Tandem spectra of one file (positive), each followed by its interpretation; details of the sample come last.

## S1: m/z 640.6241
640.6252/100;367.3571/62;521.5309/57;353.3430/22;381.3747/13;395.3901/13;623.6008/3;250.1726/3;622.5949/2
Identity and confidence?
Likely formula C40H78O4 ([M+NH4]+, ion C40H82NO4+). Observed at 588 s.
Assigned peaks: 353.3430: C23H45O2+; 367.3571: C24H47O2+; 381.3747: C25H49O2+; 395.3901: C26H51O2+; 521.5309: C35H69O2+ (loss of C5H13NO2); 623.6008: C40H79O4+ (loss of NH3); 640.6252: C40H82NO4+ precursor

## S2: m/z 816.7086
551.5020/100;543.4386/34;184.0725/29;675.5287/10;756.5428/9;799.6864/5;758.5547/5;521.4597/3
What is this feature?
[M+NH4]+ of TG 48:4, C51H90O6 (rule-based lipid annotation). Sum composition; the individual chains are not resolved. Observed at 591 s.
Assigned peaks: 543.4386: C35H59O4+; 551.5020: C35H67O4+; 799.6864: C51H91O6+ (loss of NH3)

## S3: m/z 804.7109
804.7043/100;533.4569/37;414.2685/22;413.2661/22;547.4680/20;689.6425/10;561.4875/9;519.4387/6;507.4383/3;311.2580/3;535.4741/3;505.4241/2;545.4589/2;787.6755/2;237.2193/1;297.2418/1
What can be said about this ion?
triacylglycerol; TG 47:3; C50H90O6; [M+NH4]+. Observed at 586 s.
Assigned peaks: 311.2580: C19H35O3+; 505.4241: C32H57O4+; 507.4383: C32H59O4+; 519.4387: C33H59O4+; 533.4569: C34H61O4+; 535.4741: C34H63O4+; 545.4589: C35H61O4+; 561.4875: C36H65O4+; 689.6425: C45H85O4+ (loss of C5H9NO2); 804.7043: C50H94NO6+ precursor

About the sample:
Organism: Mus musculus
Material: retina
Enos background: +/+
Genotype: db/db
Health: diabetic
Study: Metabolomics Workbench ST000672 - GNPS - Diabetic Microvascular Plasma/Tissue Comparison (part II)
